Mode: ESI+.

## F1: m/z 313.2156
79.0539	30 "C6H7+"
91.0544	100 "C7H7+"
93.0696	46 "C7H9+"
105.0704	47 "C8H9+"
117.0705	53 "C9H9+"
119.0866	40
121.0988	26
129.0690	90 "C10H9+"
131.0859	33 "C10H11+"
141.0735	32
143.0857	38 "C11H11+"
145.1014	54 "C11H13+"
155.0835	30
167.0913	30
185.1002	33
185.1295	25
213.1635	24 "C16H21+"
313.2176	25 "precursor"
ID: Composition C21H29O2+; not identified further. Estimated probability 0.99. Retention 8.7 min.
Possible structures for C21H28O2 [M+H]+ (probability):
  C#CC1(O)CCC2C3C(C)CC4=CC(=O)CCC4C3CCC21C, p=0.04
  C#CC1C2=CCC3C4CCC(=O)C4(C)CCC3C2(C)CCC1O, p=0.04
  C#CC1OC12CCC1C3CC=C4CC(O)CCC4(C)C3CCC12, p=0.03
  something else, p=0.89

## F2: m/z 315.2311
67.0547	37 "C5H7+"
79.0548	54 "C6H7+"
81.0690	74 "C6H9+"
91.0555	84
93.0697	41 "C7H9+"
105.0694	100 "C8H9+"
111.0805	32 "C7H11O+"
117.0694	52 "C9H9+"
119.0854	31 "C9H11+"
129.0686	46
131.0850	65 "C10H11+"
135.1171	38 "C10H15+"
143.0878	34
145.1031	52
155.0900	32
159.1159	33 "C12H15+"
169.1008	50 "C13H13+"
213.1627	36 "C16H21+"
ID: Composition C21H31O2+; not identified further. Estimated probability 0.92. Retention 8.7 min.

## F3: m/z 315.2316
81.0701	38 "C6H9+"
91.0532	49
93.0687	39
95.0855	24 "C7H11+"
105.0695	100 "C8H9+"
115.0528	23
117.0709	41
119.0859	30 "C9H11+"
121.1020	23 "C9H13+"
129.0703	27 "C10H9+"
131.0855	45 "C10H11+"
133.1000	22
141.0694	21 "C11H9+"
143.0842	29
145.1014	31 "C11H13+"
157.1015	24 "C12H13+"
157.1064	29
159.1143	28
ID: Composition C21H31O2+; not identified further. Estimated probability 1.00. Retention 8.8 min.

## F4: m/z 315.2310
79.0540	29 "C6H7+"
81.0696	22 "C6H9+"
91.0540	100 "C7H7+"
95.0849	25 "C7H11+"
99.0798	24 "C6H11O+"
105.0700	63 "C8H9+"
111.0829	22
117.0707	32 "C9H9+"
119.0872	22
121.1007	25 "C9H13+"
129.0710	32
131.0843	32
143.0844	34
145.1004	29 "C11H13+"
169.1049	25
185.1335	24 "C14H17+"
197.1345	28
315.2309	25 "precursor"
ID: Composition C21H31O2+; not identified further. Estimated probability 0.99. Retention 8.8 min.

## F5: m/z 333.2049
91.0538	26 "C7H7+"
93.0705	39 "C7H9+"
105.0695	57 "C8H9+"
107.0864	41 "C8H11+"
109.0676	39
119.0855	41 "C9H11+"
131.0856	27 "C10H11+"
133.1003	31 "C10H13+"
143.0853	27 "C11H11+"
145.1009	35 "C11H13+"
147.1172	23 "C11H15+"
149.0957	100 "C10H13O+"
157.1017	31 "C12H13+"
171.1188	25
173.1314	22
197.1311	28
211.1458	22
255.1769	49
ID: Composition C20H29O4+; not identified further. Estimated probability 1.00. Retention 8.8 min.

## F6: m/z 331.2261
79.0533	64 "C6H7+"
81.0685	78
90.9514	38
91.0544	80 "C7H7+"
93.0690	100 "C7H9+"
95.0852	35 "C7H11+"
105.0699	68 "C8H9+"
107.0852	47 "C8H11+"
117.0697	61 "C9H9+"
119.0855	39 "C9H11+"
129.0693	60 "C10H9+"
130.0775	38 "C10H10+•"
131.0860	63 "C10H11+"
133.0649	55 "C9H9O+"
133.1019	31 "C10H13+"
143.0834	39
145.1015	42 "C11H13+"
211.1501	36
ID: Composition C21H31O3+; not identified further. Estimated probability 1.00. Retention 8.9 min.
Possible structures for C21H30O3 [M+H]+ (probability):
  hydroxyprogesterone, CC(=O)C1(O)CCC2C3CCC4=CC(=O)CCC4(C)C3CCC21C, p=0.07
  Bezisterim, C#CC1(O)CCC2C3C(O)C=C4CC(O)CCC4(C)C3CCC21C, p=0.03
  CC(=O)OC1CCC2C3CCC4(C)C=CC(=O)CC4C3CCC12C, p=0.03
  something else, p=0.87

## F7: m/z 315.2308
79.0543	64 "C6H7+"
81.0695	65 "C6H9+"
91.0543	100 "C7H7+"
93.0696	81 "C7H9+"
95.0865	35 "C7H11+"
105.0691	54 "C8H9+"
109.1015	36 "C8H13+"
117.0702	75 "C9H9+"
119.0866	54
121.1009	57 "C9H13+"
129.0689	58 "C10H9+"
131.0862	93 "C10H11+"
133.1009	55 "C10H13+"
143.0877	55
145.1011	61 "C11H13+"
185.1312	31
213.1641	43 "C16H21+"
279.2165	36
ID: Composition C21H31O2+; not identified further. Estimated probability 1.00. Retention 9.0 min.

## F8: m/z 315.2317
79.0552	35 "C6H7+"
81.0695	59 "C6H9+"
91.0537	99 "C7H7+"
93.0705	75 "C7H9+"
95.0849	83 "C7H11+"
105.0698	65 "C8H9+"
107.0855	49 "C8H11+"
117.0705	96 "C9H9+"
119.0855	40 "C9H11+"
121.1003	59 "C9H13+"
129.0704	53 "C10H9+"
131.0847	100 "C10H11+"
133.1010	65 "C10H13+"
143.0853	33 "C11H11+"
145.1023	50
147.1204	30
157.1017	34 "C12H13+"
213.1662	32
ID: Composition C21H31O2+; not identified further. Estimated probability 0.99. Retention 9.0 min.

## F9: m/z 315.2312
79.0544	41 "C6H7+"
81.0695	51 "C6H9+"
91.0545	100 "C7H7+"
93.0692	50 "C7H9+"
95.0852	39 "C7H11+"
105.0693	79 "C8H9+"
107.0855	33 "C8H11+"
117.0700	78 "C9H9+"
119.0848	53 "C9H11+"
121.1009	80 "C9H13+"
129.0694	54 "C10H9+"
131.0857	74 "C10H11+"
133.1006	45 "C10H13+"
143.0865	35
145.1006	33 "C11H13+"
147.1190	28
161.1317	32 "C12H17+"
197.1324	31 "C15H17+"
ID: Composition C21H31O2+; not identified further. Estimated probability 1.00. Retention 9.0 min.

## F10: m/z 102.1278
46.0657	11 "C2H8N+"
56.9634	7
58.0656	45 "C3H8N+"
60.0439	6
72.0762	13
72.0809	10 "C4H10N+"
74.0958	22 "C4H12N+"
74.9759	5
79.0174	11
92.0416	7
92.9853	9
97.0069	17
98.0068	5
102.1289	100 "precursor"
ID: C6H16N+; most likely C6H15N as [M+H]+. No structure assigned. Likely class: Organonitrogen compounds. Estimated probability 0.97. Retention 9.0 min.
Possible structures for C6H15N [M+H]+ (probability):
  Triethylamine, CCN(CC)CC, p=0.38
  hexylamine, CCCCCCN, p=0.34
  something else, p=0.28

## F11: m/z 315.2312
79.0548	44 "C6H7+"
81.0696	44 "C6H9+"
91.0544	100 "C7H7+"
93.0697	56 "C7H9+"
95.0849	51 "C7H11+"
105.0698	61 "C8H9+"
107.0860	30 "C8H11+"
117.0693	61 "C9H9+"
119.0860	64 "C9H11+"
121.1023	42
129.0724	27
131.0884	57
133.1013	33 "C10H13+"
141.0693	26 "C11H9+"
143.0844	42
145.1003	53 "C11H13+"
173.1306	31
213.1644	41 "C16H21+"
ID: Composition C21H31O2+; not identified further. Estimated probability 1.00. Retention 9.1 min.

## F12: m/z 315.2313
79.0542	39 "C6H7+"
81.0700	60 "C6H9+"
91.0540	93 "C7H7+"
93.0702	81 "C7H9+"
95.0859	47 "C7H11+"
105.0700	100 "C8H9+"
107.0854	38 "C8H11+"
109.1018	32 "C8H13+"
117.0700	90 "C9H9+"
119.0850	74 "C9H11+"
121.1012	71 "C9H13+"
129.0702	38 "C10H9+"
131.0855	96 "C10H11+"
133.0994	69
143.0844	45
145.1014	61 "C11H13+"
147.1180	34
159.1159	31 "C12H15+"
ID: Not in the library, but it fragments like 2-Androstenone (CC12CCC3C(CCC4CC=CCC43C)C1CCC2=O) offset by +42.0106 = +C2H2O. 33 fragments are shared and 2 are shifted. Likely C21H30O2, observed as [M+H]+. Treat the relationship as a lead only. Retention 9.1 min.

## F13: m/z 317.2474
79.0542	40 "C6H7+"
81.0698	48 "C6H9+"
91.0543	100 "C7H7+"
93.0703	59 "C7H9+"
95.0854	31 "C7H11+"
105.0701	48 "C8H9+"
107.0851	35 "C8H11+"
117.0702	72 "C9H9+"
119.0864	44 "C9H11+"
121.1029	48
129.0701	31 "C10H9+"
131.0868	63
133.1005	74 "C10H13+"
135.1171	33 "C10H15+"
143.0852	30 "C11H11+"
145.1008	73 "C11H13+"
147.1160	33 "C11H15+"
171.1162	33 "C13H15+"
ID: Composition C21H33O2+; not identified further. Estimated probability 1.00. Retention 9.1 min.

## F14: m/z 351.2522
81.0696	37 "C6H9+"
91.0543	79 "C7H7+"
93.0698	83 "C7H9+"
95.0850	66 "C7H11+"
105.0703	100 "C8H9+"
107.0856	55 "C8H11+"
117.0726	40
119.0854	74 "C9H11+"
121.1016	57 "C9H13+"
131.0862	48 "C10H11+"
133.1014	59 "C10H13+"
159.1167	44 "C12H15+"
161.1328	60 "C12H17+"
173.1319	39 "C13H17+"
175.1483	52 "C13H19+"
241.1978	42
259.2041	85 "C18H27O+"
351.2539	42 "precursor"
ID: Composition C21H35O4+; not identified further. Estimated probability 1.00. Retention 9.1 min.

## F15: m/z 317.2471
79.0545	45 "C6H7+"
81.0702	60 "C6H9+"
91.0541	100 "C7H7+"
93.0700	74 "C7H9+"
95.0852	57 "C7H11+"
105.0709	78
107.0845	41 "C8H11+"
109.1048	33
117.0694	63 "C9H9+"
119.0861	63 "C9H11+"
121.1009	52 "C9H13+"
129.0706	45 "C10H9+"
131.0851	87 "C10H11+"
133.1009	47 "C10H13+"
143.0851	44 "C11H11+"
145.1015	44 "C11H13+"
147.1160	38 "C11H15+"
185.1317	30 "C14H17+"
ID: Composition C21H33O2+; not identified further. Estimated probability 1.00. Retention 9.2 min.

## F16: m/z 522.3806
85.0303	3
91.0550	3 "C7H7+"
93.0725	5
95.0855	3 "C7H11+"
100.1117	9 "C6H14N+"
119.0847	3 "C9H11+"
144.1023	14 "C7H14NO2+"
145.1063	4
221.1582	3
221.9530	3
236.1497	18 "C10H22NO5+"
236.1690	4
237.1525	5
297.9784	3
423.7357	3
486.5457	4
520.4033	3
522.3799	100 "precursor"
ID: Level 3: LDGTS 20:4 | C30H51NO6 | [M+H]+. Double-bond position and branching are not determined. Retention 9.2 min.

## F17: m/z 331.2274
55.0175	36 "C3H3O+"
69.0699	29 "C5H9+"
79.0542	44 "C6H7+"
81.0712	29
91.0542	100 "C7H7+"
93.0700	33 "C7H9+"
95.0867	23
97.0670	22
105.0697	67 "C8H9+"
107.0492	39 "C7H7O+"
107.0852	22 "C8H11+"
109.0674	26
117.0708	52 "C9H9+"
119.0847	27 "C9H11+"
129.0690	46 "C10H9+"
131.0853	78 "C10H11+"
133.1007	40 "C10H13+"
145.1006	30 "C11H13+"
ID: Level 3: related to the [M+H]+ ion of 4-Androsten-11beta-ol-3,17-dione, CC12CC(O)C3C(CC=C4CC(=O)CCC43C)C1CCC2=O, with +C2H4 (+28.0313 Da). 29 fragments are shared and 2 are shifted. So [M+H]+ of C21H30O3. Treat the relationship as a lead only. Retention 9.2 min.

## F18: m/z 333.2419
79.0552	39 "C6H7+"
81.0698	15 "C6H9+"
91.0542	100 "C7H7+"
93.0701	41 "C7H9+"
95.0856	19 "C7H11+"
107.0487	15 "C7H7O+"
109.0633	20
109.1024	29
117.0699	19 "C9H9+"
118.0843	15
121.0997	20
128.0664	19
131.0845	16 "C10H11+"
145.1021	19 "C11H13+"
151.1137	15
157.0999	17
185.1302	20
209.0959	14
ID: Composition C21H33O3+; not identified further. Estimated probability 1.00. Retention 9.4 min.

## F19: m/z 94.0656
51.0224	3 "C4H3+"
52.0273	2
53.0385	11 "C4H5+"
68.0366	3
72.0279	2
77.0091	5
78.0337	13 "C5H4N+"
78.9300	2
79.0425	2 "C5H5N+•"
92.0486	3
92.0584	7
94.0650	100
ID: Composition C6H8N+; not identified further. Estimated probability 1.00. Retention 9.5 min.

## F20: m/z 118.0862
45.0326	16 "C2H5O+"
55.9354	11
58.0551	7
58.0649	30 "C3H8N+"
59.0525	7
59.0736	21
59.9313	6
60.0438	100 "C2H6NO+"
72.0814	19 "C4H10N+"
90.9032	10
92.9484	6
104.0677	27
106.0336	9
107.9770	23
108.9593	24
112.9528	13
115.0573	7
118.0865	33 "precursor"
ID: Composition C5H12NO2+; not identified further. Estimated probability 0.98. Retention 9.5 min.

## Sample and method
Organism: Dictyotales
Acquired on: UHPLC-ESI-MS qTof
Preparation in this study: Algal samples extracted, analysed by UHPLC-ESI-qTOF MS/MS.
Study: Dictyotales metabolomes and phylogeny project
